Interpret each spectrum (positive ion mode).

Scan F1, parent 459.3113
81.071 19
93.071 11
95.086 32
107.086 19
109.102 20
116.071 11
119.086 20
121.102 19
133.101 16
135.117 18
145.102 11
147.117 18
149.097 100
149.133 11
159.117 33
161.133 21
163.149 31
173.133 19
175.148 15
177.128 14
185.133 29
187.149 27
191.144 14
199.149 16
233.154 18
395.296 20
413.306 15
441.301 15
Formula only (level 4): ion C28H43O5+; adduct uncertain. Retention time: 836 s.
Assigned peaks: m/z 441.301 C28H41O4+ | m/z 413.306 C27H41O3+ | m/z 395.296 C27H39O2+ | m/z 233.154 C15H21O2+ | m/z 199.149 C15H19+ | m/z 191.144 C13H19O+ | m/z 187.149 C14H19+ | m/z 185.133 C14H17+ | m/z 177.128 C12H17O+ | m/z 175.148 C13H19+ | m/z 173.133 C13H17+ | m/z 163.149 C12H19+ | m/z 161.133 C12H17+ | m/z 159.117 C12H15+ | m/z 149.133 C11H17+ | m/z 149.097 C10H13O+ | m/z 147.117 C11H15+ | m/z 145.102 C11H13+ | m/z 135.117 C10H15+ | m/z 133.101 C10H13+ | m/z 121.102 C9H13+ | m/z 119.086 C9H11+ | m/z 109.102 C8H13+ | m/z 107.086 C8H11+ | m/z 95.086 C7H11+ | m/z 93.071 C7H9+ | m/z 81.071 C6H9+

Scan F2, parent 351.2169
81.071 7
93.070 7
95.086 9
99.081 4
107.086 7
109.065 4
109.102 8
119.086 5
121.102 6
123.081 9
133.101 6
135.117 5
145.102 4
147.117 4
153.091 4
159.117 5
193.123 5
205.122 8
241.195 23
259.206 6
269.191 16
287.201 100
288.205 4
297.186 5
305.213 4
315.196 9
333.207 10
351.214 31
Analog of pinusolidic acid (C=C1CCC2C(C)(C(=O)O)CCCC2(C)C1CCC1=CCOC1=O); mass difference +18.0106, +H2O. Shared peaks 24, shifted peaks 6. That gives C20H31O5+. The scaffold is a hypothesis. Retention time: 836 s.
Assigned peaks: m/z 351.214 C20H31O5+ precursor | m/z 333.207 C20H29O4+ | m/z 315.196 C20H27O3+ | m/z 305.213 C19H29O3+ | m/z 297.186 C20H25O2+ | m/z 287.201 C19H27O2+ | m/z 269.191 C19H25O+ | m/z 205.122 C13H17O2+ | m/z 159.117 C12H15+ | m/z 153.091 C9H13O2+ | m/z 147.117 C11H15+ | m/z 145.102 C11H13+ | m/z 135.117 C10H15+ | m/z 133.101 C10H13+ | m/z 123.081 C8H11O+ | m/z 121.102 C9H13+ | m/z 119.086 C9H11+ | m/z 109.102 C8H13+ | m/z 109.065 C7H9O+ | m/z 107.086 C8H11+ | m/z 99.081 C6H11O+ | m/z 95.086 C7H11+ | m/z 93.070 C7H9+ | m/z 81.071 C6H9+

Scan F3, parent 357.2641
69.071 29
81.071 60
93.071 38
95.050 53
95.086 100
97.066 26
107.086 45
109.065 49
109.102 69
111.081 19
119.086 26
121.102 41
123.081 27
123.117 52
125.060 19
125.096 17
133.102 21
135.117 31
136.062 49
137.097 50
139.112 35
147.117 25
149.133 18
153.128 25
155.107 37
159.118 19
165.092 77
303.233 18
Ion C20H37O5+, likely [M+H]+ of C20H36O5; structure open. Confidence 0.78. Retention time: 837 s.
Assigned peaks: m/z 303.233 C20H31O2+ | m/z 165.092 C10H13O2+ | m/z 159.118 C12H15+ | m/z 155.107 C9H15O2+ | m/z 153.128 C10H17O+ | m/z 149.133 C11H17+ | m/z 147.117 C11H15+ | m/z 139.112 C9H15O+ | m/z 137.097 C9H13O+ | m/z 135.117 C10H15+ | m/z 133.102 C10H13+ | m/z 125.096 C8H13O+ | m/z 125.060 C7H9O2+ | m/z 123.117 C9H15+ | m/z 123.081 C8H11O+ | m/z 121.102 C9H13+ | m/z 119.086 C9H11+ | m/z 111.081 C7H11O+ | m/z 109.102 C8H13+ | m/z 109.065 C7H9O+ | m/z 107.086 C8H11+ | m/z 97.066 C6H9O+ | m/z 95.086 C7H11+ | m/z 95.050 C6H7O+ | m/z 93.071 C7H9+ | m/z 81.071 C6H9+ | m/z 69.071 C5H9+

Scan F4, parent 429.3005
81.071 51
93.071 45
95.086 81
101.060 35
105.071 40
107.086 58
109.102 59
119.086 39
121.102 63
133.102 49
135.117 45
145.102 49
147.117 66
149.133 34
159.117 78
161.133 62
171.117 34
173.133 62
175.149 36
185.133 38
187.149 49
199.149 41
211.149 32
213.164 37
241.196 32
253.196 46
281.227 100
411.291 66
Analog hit: Muricholic acid | CC(CCC(=O)O)C1CCC2C3C(O)C(O)C4CC(O)CCC4(C)C3CCC12C | [M+H-2H2O]+ | delta +56.0262 | +C3H4O. (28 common, 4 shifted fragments) Ion formula C27H41O4+. Treat the relationship as a lead only. Retention time: 837 s.
Assigned peaks: m/z 411.291 C27H39O3+ | m/z 241.196 C18H25+ | m/z 213.164 C16H21+ | m/z 199.149 C15H19+ | m/z 187.149 C14H19+ | m/z 185.133 C14H17+ | m/z 175.149 C13H19+ | m/z 173.133 C13H17+ | m/z 161.133 C12H17+ | m/z 159.117 C12H15+ | m/z 149.133 C11H17+ | m/z 147.117 C11H15+ | m/z 145.102 C11H13+ | m/z 135.117 C10H15+ | m/z 133.102 C10H13+ | m/z 121.102 C9H13+ | m/z 119.086 C9H11+ | m/z 109.102 C8H13+ | m/z 107.086 C8H11+ | m/z 105.071 C8H9+ | m/z 101.060 C5H9O2+ | m/z 95.086 C7H11+ | m/z 93.071 C7H9+ | m/z 81.071 C6H9+

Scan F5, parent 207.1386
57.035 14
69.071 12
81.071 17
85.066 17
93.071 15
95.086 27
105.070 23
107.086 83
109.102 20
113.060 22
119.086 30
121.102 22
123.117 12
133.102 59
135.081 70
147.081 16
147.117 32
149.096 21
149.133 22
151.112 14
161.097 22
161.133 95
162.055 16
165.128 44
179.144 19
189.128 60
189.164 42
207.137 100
No annotation. Retention time: 837 s.

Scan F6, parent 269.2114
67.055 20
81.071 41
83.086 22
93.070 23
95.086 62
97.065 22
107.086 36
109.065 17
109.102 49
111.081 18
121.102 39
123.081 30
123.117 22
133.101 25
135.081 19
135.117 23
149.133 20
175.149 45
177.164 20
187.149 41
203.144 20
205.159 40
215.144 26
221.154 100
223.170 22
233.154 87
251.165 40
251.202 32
Composition C16H29O3+; not identified further. Confidence 0.95. Retention time: 839 s.
Assigned peaks: m/z 251.202 C16H27O2+ | m/z 223.170 C14H23O2+ | m/z 221.154 C14H21O2+ | m/z 205.159 C14H21O+ | m/z 203.144 C14H19O+ | m/z 187.149 C14H19+ | m/z 177.164 C13H21+ | m/z 175.149 C13H19+ | m/z 149.133 C11H17+ | m/z 135.117 C10H15+ | m/z 135.081 C9H11O+ | m/z 133.101 C10H13+ | m/z 123.117 C9H15+ | m/z 123.081 C8H11O+ | m/z 121.102 C9H13+ | m/z 111.081 C7H11O+ | m/z 109.102 C8H13+ | m/z 109.065 C7H9O+ | m/z 107.086 C8H11+ | m/z 97.065 C6H9O+ | m/z 95.086 C7H11+ | m/z 93.070 C7H9+ | m/z 83.086 C6H11+ | m/z 81.071 C6H9+ | m/z 67.055 C5H7+

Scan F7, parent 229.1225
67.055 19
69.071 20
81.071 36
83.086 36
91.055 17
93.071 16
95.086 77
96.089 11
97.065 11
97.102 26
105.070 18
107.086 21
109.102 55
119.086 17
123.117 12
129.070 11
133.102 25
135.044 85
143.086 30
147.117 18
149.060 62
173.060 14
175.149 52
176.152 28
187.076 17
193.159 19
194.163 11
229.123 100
Composition C15H17O2+; not identified further. Confidence 0.99. Retention time: 840 s.
Assigned peaks: m/z 229.123 C15H17O2+ precursor | m/z 187.076 C12H11O2+ | m/z 173.060 C11H9O2+ | m/z 149.060 C9H9O2+ | m/z 147.117 C11H15+ | m/z 143.086 C11H11+ | m/z 135.044 C8H7O2+ | m/z 133.102 C10H13+ | m/z 129.070 C10H9+ | m/z 119.086 C9H11+ | m/z 109.102 C8H13+ | m/z 107.086 C8H11+ | m/z 105.070 C8H9+ | m/z 97.102 C7H13+ | m/z 97.065 C6H9O+ | m/z 95.086 C7H11+ | m/z 93.071 C7H9+ | m/z 91.055 C7H7+ | m/z 83.086 C6H11+ | m/z 81.071 C6H9+ | m/z 69.071 C5H9+ | m/z 67.055 C5H7+

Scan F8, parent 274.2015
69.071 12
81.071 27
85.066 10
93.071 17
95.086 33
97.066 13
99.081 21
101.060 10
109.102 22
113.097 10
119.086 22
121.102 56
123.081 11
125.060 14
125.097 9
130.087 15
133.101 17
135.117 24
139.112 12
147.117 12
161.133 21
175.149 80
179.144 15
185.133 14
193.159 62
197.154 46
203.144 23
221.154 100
Ion C14H28NO4+, likely [M+NH4]+ of C14H24O4; structure open. Confidence 0.98. Retention time: 840 s.
Assigned peaks: m/z 221.154 C14H21O2+ | m/z 203.144 C14H19O+ | m/z 197.154 C12H21O2+ | m/z 193.159 C13H21O+ | m/z 185.133 C14H17+ | m/z 179.144 C12H19O+ | m/z 175.149 C13H19+ | m/z 161.133 C12H17+ | m/z 147.117 C11H15+ | m/z 139.112 C9H15O+ | m/z 135.117 C10H15+ | m/z 133.101 C10H13+ | m/z 125.097 C8H13O+ | m/z 125.060 C7H9O2+ | m/z 123.081 C8H11O+ | m/z 121.102 C9H13+ | m/z 119.086 C9H11+ | m/z 113.097 C7H13O+ | m/z 109.102 C8H13+ | m/z 101.060 C5H9O2+ | m/z 99.081 C6H11O+ | m/z 97.066 C6H9O+ | m/z 95.086 C7H11+ | m/z 93.071 C7H9+ | m/z 85.066 C5H9O+ | m/z 81.071 C6H9+ | m/z 69.071 C5H9+

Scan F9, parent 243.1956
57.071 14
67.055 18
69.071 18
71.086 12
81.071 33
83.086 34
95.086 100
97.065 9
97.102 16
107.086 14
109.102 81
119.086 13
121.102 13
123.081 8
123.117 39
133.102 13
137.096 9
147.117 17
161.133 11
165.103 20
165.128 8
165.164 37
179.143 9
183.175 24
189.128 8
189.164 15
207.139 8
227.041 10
Composition C14H27O3+; not identified further. Confidence 1.00. Retention time: 840 s.
Assigned peaks: m/z 189.164 C14H21+ | m/z 183.175 C12H23O+ | m/z 179.143 C12H19O+ | m/z 165.164 C12H21+ | m/z 165.128 C11H17O+ | m/z 161.133 C12H17+ | m/z 147.117 C11H15+ | m/z 133.102 C10H13+ | m/z 123.117 C9H15+ | m/z 123.081 C8H11O+ | m/z 121.102 C9H13+ | m/z 119.086 C9H11+ | m/z 109.102 C8H13+ | m/z 107.086 C8H11+ | m/z 97.102 C7H13+ | m/z 97.065 C6H9O+ | m/z 95.086 C7H11+ | m/z 83.086 C6H11+ | m/z 81.071 C6H9+ | m/z 71.086 C5H11+ | m/z 69.071 C5H9+ | m/z 67.055 C5H7+ | m/z 57.071 C4H9+
Candidates for C14H26O3 [M+H]+, with the chance of each: [(Z)-12-hydroxydodec-9-enyl] acetate, CC(=O)OCCCCCCCCC=CCCO (0.15) | other (0.85)

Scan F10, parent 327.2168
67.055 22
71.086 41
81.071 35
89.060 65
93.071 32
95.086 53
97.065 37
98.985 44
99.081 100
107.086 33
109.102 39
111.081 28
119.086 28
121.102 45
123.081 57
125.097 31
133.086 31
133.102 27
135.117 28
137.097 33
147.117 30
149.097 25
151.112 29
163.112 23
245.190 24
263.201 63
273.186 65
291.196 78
Ion formula probably C18H31O5+. Confidence 0.87. Retention time: 841 s.
Assigned peaks: m/z 291.196 C18H27O3+ | m/z 273.186 C18H25O2+ | m/z 263.201 C17H27O2+ | m/z 163.112 C11H15O+ | m/z 151.112 C10H15O+ | m/z 149.097 C10H13O+ | m/z 147.117 C11H15+ | m/z 137.097 C9H13O+ | m/z 135.117 C10H15+ | m/z 133.102 C10H13+ | m/z 125.097 C8H13O+ | m/z 123.081 C8H11O+ | m/z 121.102 C9H13+ | m/z 119.086 C9H11+ | m/z 111.081 C7H11O+ | m/z 109.102 C8H13+ | m/z 107.086 C8H11+ | m/z 99.081 C6H11O+ | m/z 97.065 C6H9O+ | m/z 95.086 C7H11+ | m/z 93.071 C7H9+ | m/z 81.071 C6H9+ | m/z 71.086 C5H11+ | m/z 67.055 C5H7+

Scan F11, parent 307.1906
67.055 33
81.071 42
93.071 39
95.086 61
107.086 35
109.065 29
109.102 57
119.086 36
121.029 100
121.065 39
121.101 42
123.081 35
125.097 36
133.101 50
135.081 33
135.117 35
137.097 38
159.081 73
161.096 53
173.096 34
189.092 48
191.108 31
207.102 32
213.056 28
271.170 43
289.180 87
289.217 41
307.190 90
Composition C18H27O4+; not identified further. Confidence 0.94. Retention time: 842 s.
Assigned peaks: m/z 307.190 C18H27O4+ precursor | m/z 289.180 C18H25O3+ | m/z 271.170 C18H23O2+ | m/z 207.102 C12H15O3+ | m/z 191.108 C12H15O2+ | m/z 189.092 C12H13O2+ | m/z 173.096 C12H13O+ | m/z 161.096 C11H13O+ | m/z 159.081 C11H11O+ | m/z 137.097 C9H13O+ | m/z 135.117 C10H15+ | m/z 135.081 C9H11O+ | m/z 133.101 C10H13+ | m/z 125.097 C8H13O+ | m/z 123.081 C8H11O+ | m/z 121.101 C9H13+ | m/z 121.065 C8H9O+ | m/z 121.029 C7H5O2+ | m/z 119.086 C9H11+ | m/z 109.102 C8H13+ | m/z 109.065 C7H9O+ | m/z 107.086 C8H11+ | m/z 95.086 C7H11+ | m/z 93.071 C7H9+ | m/z 81.071 C6H9+ | m/z 67.055 C5H7+

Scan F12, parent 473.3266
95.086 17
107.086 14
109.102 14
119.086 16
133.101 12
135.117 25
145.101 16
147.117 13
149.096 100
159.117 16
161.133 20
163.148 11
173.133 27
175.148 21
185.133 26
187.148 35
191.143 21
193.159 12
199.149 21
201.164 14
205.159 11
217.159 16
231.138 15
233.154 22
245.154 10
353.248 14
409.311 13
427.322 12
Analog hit: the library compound | C=C(C)C1CCC2(C(=O)O)CCC3(C)C(CCC4C5(C)CCC(=O)C(C)(C)C5C(O)CC43C)C12 | [M+H]+ | delta +1.9793 | +O -CH2. 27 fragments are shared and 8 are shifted. That gives C29H44O5 ([M+H]+). The scaffold is a hypothesis. Retention time: 842 s.
Assigned peaks: m/z 409.311 C28H41O2+ | m/z 233.154 C15H21O2+ | m/z 217.159 C15H21O+ | m/z 205.159 C14H21O+ | m/z 201.164 C15H21+ | m/z 199.149 C15H19+ | m/z 193.159 C13H21O+ | m/z 191.143 C13H19O+ | m/z 187.148 C14H19+ | m/z 185.133 C14H17+ | m/z 175.148 C13H19+ | m/z 173.133 C13H17+ | m/z 163.148 C12H19+ | m/z 161.133 C12H17+ | m/z 159.117 C12H15+ | m/z 149.096 C10H13O+ | m/z 147.117 C11H15+ | m/z 145.101 C11H13+ | m/z 135.117 C10H15+ | m/z 133.101 C10H13+ | m/z 119.086 C9H11+ | m/z 109.102 C8H13+ | m/z 107.086 C8H11+ | m/z 95.086 C7H11+

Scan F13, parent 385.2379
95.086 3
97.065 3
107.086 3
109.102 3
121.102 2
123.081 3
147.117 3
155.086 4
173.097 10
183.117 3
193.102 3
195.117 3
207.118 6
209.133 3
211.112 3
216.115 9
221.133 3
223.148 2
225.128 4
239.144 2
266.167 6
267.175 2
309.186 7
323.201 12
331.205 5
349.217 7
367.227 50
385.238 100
Composition C24H33O4+; not identified further. Confidence 0.99. Retention time: 842 s.
Assigned peaks: m/z 385.238 C24H33O4+ precursor | m/z 367.227 C24H31O3+ | m/z 349.217 C24H29O2+ | m/z 323.201 C22H27O2+ | m/z 309.186 C21H25O2+ | m/z 267.175 C19H23O+ | m/z 266.167 C19H22O+• | m/z 239.144 C17H19O+ | m/z 225.128 C16H17O+ | m/z 223.148 C17H19+ | m/z 221.133 C17H17+ | m/z 216.115 C14H16O2+• | m/z 211.112 C15H15O+ | m/z 209.133 C16H17+ | m/z 207.118 C16H15+ | m/z 195.117 C15H15+ | m/z 193.102 C15H13+ | m/z 183.117 C14H15+ | m/z 173.097 C12H13O+ | m/z 155.086 C12H11+ | m/z 147.117 C11H15+ | m/z 123.081 C8H11O+ | m/z 121.102 C9H13+ | m/z 109.102 C8H13+ | m/z 107.086 C8H11+ | m/z 97.065 C6H9O+ | m/z 95.086 C7H11+

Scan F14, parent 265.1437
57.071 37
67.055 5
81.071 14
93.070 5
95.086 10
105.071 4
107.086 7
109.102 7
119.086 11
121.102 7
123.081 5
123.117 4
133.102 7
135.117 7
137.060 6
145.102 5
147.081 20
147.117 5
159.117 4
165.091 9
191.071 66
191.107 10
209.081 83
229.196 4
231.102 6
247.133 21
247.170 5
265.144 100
Composition C15H21O4+; not identified further. Confidence 1.00. Retention time: 842 s.
Assigned peaks: m/z 265.144 C15H21O4+ precursor | m/z 247.133 C15H19O3+ | m/z 231.102 C14H15O3+ | m/z 209.081 C11H13O4+ | m/z 191.107 C12H15O2+ | m/z 191.071 C11H11O3+ | m/z 165.091 C10H13O2+ | m/z 159.117 C12H15+ | m/z 147.117 C11H15+ | m/z 147.081 C10H11O+ | m/z 145.102 C11H13+ | m/z 137.060 C8H9O2+ | m/z 135.117 C10H15+ | m/z 133.102 C10H13+ | m/z 123.117 C9H15+ | m/z 123.081 C8H11O+ | m/z 121.102 C9H13+ | m/z 119.086 C9H11+ | m/z 109.102 C8H13+ | m/z 107.086 C8H11+ | m/z 105.071 C8H9+ | m/z 95.086 C7H11+ | m/z 93.070 C7H9+ | m/z 81.071 C6H9+ | m/z 67.055 C5H7+ | m/z 57.071 C4H9+

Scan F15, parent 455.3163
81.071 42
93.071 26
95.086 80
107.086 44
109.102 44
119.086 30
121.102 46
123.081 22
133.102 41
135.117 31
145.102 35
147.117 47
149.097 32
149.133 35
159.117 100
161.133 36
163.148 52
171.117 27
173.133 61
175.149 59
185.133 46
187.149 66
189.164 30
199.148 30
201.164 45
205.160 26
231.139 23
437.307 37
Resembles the [M+H-H2O]+ spectrum of Asiatic Acid (CC1CCC2(C(=O)O)CCC3(C)C(=CCC4C5(C)CC(O)C(O)C(C)(CO)C5CCC43C)C2C1C, m/z 471.3469); the precursor differs by -CH4. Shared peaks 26, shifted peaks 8. Ion formula C29H43O4+. The formula is firmer than the structure. Retention time: 843 s.
Assigned peaks: m/z 437.307 C29H41O3+ | m/z 231.139 C15H19O2+ | m/z 205.160 C14H21O+ | m/z 201.164 C15H21+ | m/z 199.148 C15H19+ | m/z 189.164 C14H21+ | m/z 187.149 C14H19+ | m/z 185.133 C14H17+ | m/z 175.149 C13H19+ | m/z 173.133 C13H17+ | m/z 171.117 C13H15+ | m/z 163.148 C12H19+ | m/z 161.133 C12H17+ | m/z 159.117 C12H15+ | m/z 149.133 C11H17+ | m/z 147.117 C11H15+ | m/z 145.102 C11H13+ | m/z 135.117 C10H15+ | m/z 133.102 C10H13+ | m/z 121.102 C9H13+ | m/z 119.086 C9H11+ | m/z 109.102 C8H13+ | m/z 107.086 C8H11+ | m/z 95.086 C7H11+ | m/z 93.071 C7H9+ | m/z 81.071 C6H9+

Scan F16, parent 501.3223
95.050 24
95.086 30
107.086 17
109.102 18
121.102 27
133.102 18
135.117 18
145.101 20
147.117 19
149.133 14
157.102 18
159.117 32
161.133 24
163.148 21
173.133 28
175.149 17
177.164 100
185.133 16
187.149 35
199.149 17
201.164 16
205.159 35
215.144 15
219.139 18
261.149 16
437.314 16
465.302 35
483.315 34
Composition C30H45O6+; not identified further. Confidence 1.00. Retention time: 844 s.
Assigned peaks: m/z 483.315 C30H43O5+ | m/z 465.302 C30H41O4+ | m/z 261.149 C16H21O3+ | m/z 219.139 C14H19O2+ | m/z 215.144 C15H19O+ | m/z 205.159 C14H21O+ | m/z 201.164 C15H21+ | m/z 199.149 C15H19+ | m/z 187.149 C14H19+ | m/z 185.133 C14H17+ | m/z 177.164 C13H21+ | m/z 175.149 C13H19+ | m/z 173.133 C13H17+ | m/z 163.148 C12H19+ | m/z 161.133 C12H17+ | m/z 159.117 C12H15+ | m/z 157.102 C12H13+ | m/z 149.133 C11H17+ | m/z 147.117 C11H15+ | m/z 145.101 C11H13+ | m/z 135.117 C10H15+ | m/z 133.102 C10H13+ | m/z 121.102 C9H13+ | m/z 109.102 C8H13+ | m/z 107.086 C8H11+ | m/z 95.086 C7H11+ | m/z 95.050 C6H7O+

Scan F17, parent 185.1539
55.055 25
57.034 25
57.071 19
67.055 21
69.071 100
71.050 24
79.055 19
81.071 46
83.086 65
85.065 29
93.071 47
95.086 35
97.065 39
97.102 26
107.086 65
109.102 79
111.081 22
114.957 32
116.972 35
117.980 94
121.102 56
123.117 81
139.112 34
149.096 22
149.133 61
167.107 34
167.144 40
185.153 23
Ion C11H21O2+, likely [M+H]+ of C11H20O2; structure open. Confidence 0.95. Retention time: 844 s.
Assigned peaks: m/z 185.153 C11H21O2+ precursor | m/z 167.144 C11H19O+ | m/z 149.133 C11H17+ | m/z 139.112 C9H15O+ | m/z 123.117 C9H15+ | m/z 121.102 C9H13+ | m/z 111.081 C7H11O+ | m/z 109.102 C8H13+ | m/z 107.086 C8H11+ | m/z 97.102 C7H13+ | m/z 97.065 C6H9O+ | m/z 95.086 C7H11+ | m/z 93.071 C7H9+ | m/z 85.065 C5H9O+ | m/z 83.086 C6H11+ | m/z 81.071 C6H9+ | m/z 79.055 C6H7+ | m/z 71.050 C4H7O+ | m/z 69.071 C5H9+ | m/z 67.055 C5H7+ | m/z 57.071 C4H9+ | m/z 57.034 C3H5O+ | m/z 55.055 C4H7+

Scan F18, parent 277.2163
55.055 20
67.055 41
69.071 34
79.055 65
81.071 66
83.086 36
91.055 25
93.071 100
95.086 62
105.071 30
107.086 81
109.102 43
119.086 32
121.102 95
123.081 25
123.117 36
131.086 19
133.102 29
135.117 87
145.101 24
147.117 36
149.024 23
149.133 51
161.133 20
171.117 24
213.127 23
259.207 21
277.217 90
Composition C18H29O2+; not identified further. Likely class: Fatty Acyls. Confidence 1.00. Retention time: 845 s.
Assigned peaks: m/z 277.217 C18H29O2+ precursor | m/z 259.207 C18H27O+ | m/z 161.133 C12H17+ | m/z 149.133 C11H17+ | m/z 147.117 C11H15+ | m/z 145.101 C11H13+ | m/z 135.117 C10H15+ | m/z 133.102 C10H13+ | m/z 131.086 C10H11+ | m/z 123.117 C9H15+ | m/z 123.081 C8H11O+ | m/z 121.102 C9H13+ | m/z 119.086 C9H11+ | m/z 109.102 C8H13+ | m/z 107.086 C8H11+ | m/z 105.071 C8H9+ | m/z 95.086 C7H11+ | m/z 93.071 C7H9+ | m/z 91.055 C7H7+ | m/z 83.086 C6H11+ | m/z 81.071 C6H9+ | m/z 79.055 C6H7+ | m/z 69.071 C5H9+ | m/z 67.055 C5H7+ | m/z 55.055 C4H7+

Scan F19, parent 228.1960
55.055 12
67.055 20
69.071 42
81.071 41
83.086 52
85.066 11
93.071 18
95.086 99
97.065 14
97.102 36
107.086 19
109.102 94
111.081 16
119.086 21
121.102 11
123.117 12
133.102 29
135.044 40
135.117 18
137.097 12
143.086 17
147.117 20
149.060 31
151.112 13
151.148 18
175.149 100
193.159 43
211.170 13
Composition C13H26NO2+; not identified further. Confidence 1.00. Retention time: 846 s.
Assigned peaks: m/z 211.170 C13H23O2+ | m/z 193.159 C13H21O+ | m/z 175.149 C13H19+ | m/z 151.148 C11H19+ | m/z 151.112 C10H15O+ | m/z 147.117 C11H15+ | m/z 135.117 C10H15+ | m/z 133.102 C10H13+ | m/z 123.117 C9H15+ | m/z 121.102 C9H13+ | m/z 119.086 C9H11+ | m/z 111.081 C7H11O+ | m/z 109.102 C8H13+ | m/z 107.086 C8H11+ | m/z 97.102 C7H13+ | m/z 97.065 C6H9O+ | m/z 95.086 C7H11+ | m/z 93.071 C7H9+ | m/z 85.066 C5H9O+ | m/z 83.086 C6H11+ | m/z 81.071 C6H9+ | m/z 69.071 C5H9+ | m/z 67.055 C5H7+ | m/z 55.055 C4H7+

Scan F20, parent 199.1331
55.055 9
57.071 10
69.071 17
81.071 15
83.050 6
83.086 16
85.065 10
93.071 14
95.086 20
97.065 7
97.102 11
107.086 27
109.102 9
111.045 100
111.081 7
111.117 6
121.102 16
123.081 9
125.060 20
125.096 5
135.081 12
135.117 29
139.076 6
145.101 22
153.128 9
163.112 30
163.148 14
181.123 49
Composition C11H19O3+; not identified further. Confidence 1.00. Retention time: 846 s.
Assigned peaks: m/z 181.123 C11H17O2+ | m/z 163.112 C11H15O+ | m/z 153.128 C10H17O+ | m/z 145.101 C11H13+ | m/z 139.076 C8H11O2+ | m/z 135.117 C10H15+ | m/z 135.081 C9H11O+ | m/z 125.096 C8H13O+ | m/z 125.060 C7H9O2+ | m/z 123.081 C8H11O+ | m/z 121.102 C9H13+ | m/z 111.117 C8H15+ | m/z 111.081 C7H11O+ | m/z 111.045 C6H7O2+ | m/z 109.102 C8H13+ | m/z 107.086 C8H11+ | m/z 97.102 C7H13+ | m/z 97.065 C6H9O+ | m/z 95.086 C7H11+ | m/z 93.071 C7H9+ | m/z 85.065 C5H9O+ | m/z 83.086 C6H11+ | m/z 83.050 C5H7O+ | m/z 81.071 C6H9+ | m/z 69.071 C5H9+ | m/z 57.071 C4H9+ | m/z 55.055 C4H7+

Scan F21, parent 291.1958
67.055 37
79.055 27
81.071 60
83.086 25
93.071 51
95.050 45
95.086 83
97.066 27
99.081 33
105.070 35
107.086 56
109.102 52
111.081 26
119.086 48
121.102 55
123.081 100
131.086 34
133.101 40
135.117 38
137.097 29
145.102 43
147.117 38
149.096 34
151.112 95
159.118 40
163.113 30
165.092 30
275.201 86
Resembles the [M+H-H2O]+ spectrum of FA 18:3;O2 (m/z 293.2111); the precursor differs by -H2. 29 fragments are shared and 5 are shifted. That gives C18H27O3+. Treat the relationship as a lead only. Retention time: 846 s.
Assigned peaks: m/z 163.113 C11H15O+ | m/z 159.118 C12H15+ | m/z 151.112 C10H15O+ | m/z 149.096 C10H13O+ | m/z 147.117 C11H15+ | m/z 145.102 C11H13+ | m/z 137.097 C9H13O+ | m/z 135.117 C10H15+ | m/z 133.101 C10H13+ | m/z 131.086 C10H11+ | m/z 123.081 C8H11O+ | m/z 121.102 C9H13+ | m/z 119.086 C9H11+ | m/z 111.081 C7H11O+ | m/z 109.102 C8H13+ | m/z 107.086 C8H11+ | m/z 105.070 C8H9+ | m/z 97.066 C6H9O+ | m/z 95.086 C7H11+ | m/z 95.050 C6H7O+ | m/z 93.071 C7H9+ | m/z 83.086 C6H11+ | m/z 81.071 C6H9+ | m/z 79.055 C6H7+ | m/z 67.055 C5H7+

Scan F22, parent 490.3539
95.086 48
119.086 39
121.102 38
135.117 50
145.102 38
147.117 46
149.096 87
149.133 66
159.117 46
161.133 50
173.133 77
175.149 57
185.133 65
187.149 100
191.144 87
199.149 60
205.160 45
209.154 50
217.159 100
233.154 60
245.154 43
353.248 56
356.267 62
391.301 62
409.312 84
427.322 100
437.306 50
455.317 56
Composition C29H48NO5+; not identified further. Confidence 0.94. Retention time: 849 s.
Assigned peaks: m/z 455.317 C29H43O4+ | m/z 437.306 C29H41O3+ | m/z 427.322 C28H43O3+ | m/z 409.312 C28H41O2+ | m/z 391.301 C28H39O+ | m/z 245.154 C16H21O2+ | m/z 233.154 C15H21O2+ | m/z 217.159 C15H21O+ | m/z 209.154 C13H21O2+ | m/z 205.160 C14H21O+ | m/z 199.149 C15H19+ | m/z 191.144 C13H19O+ | m/z 187.149 C14H19+ | m/z 185.133 C14H17+ | m/z 175.149 C13H19+ | m/z 173.133 C13H17+ | m/z 161.133 C12H17+ | m/z 159.117 C12H15+ | m/z 149.133 C11H17+ | m/z 149.096 C10H13O+ | m/z 147.117 C11H15+ | m/z 145.102 C11H13+ | m/z 135.117 C10H15+ | m/z 121.102 C9H13+ | m/z 119.086 C9H11+ | m/z 95.086 C7H11+

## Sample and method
Source: Mus musculus
Instrument: Q-Exactive
Study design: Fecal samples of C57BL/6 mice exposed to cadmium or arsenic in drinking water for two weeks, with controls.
Time: 2 weeks exposure
Strain: C57BL/6
Material: feces
Medium: drinking water
Method: nanoLC Q-Exactive positive DDA
Study: Fecal samples of mice exposed to heavy metals
Keywords: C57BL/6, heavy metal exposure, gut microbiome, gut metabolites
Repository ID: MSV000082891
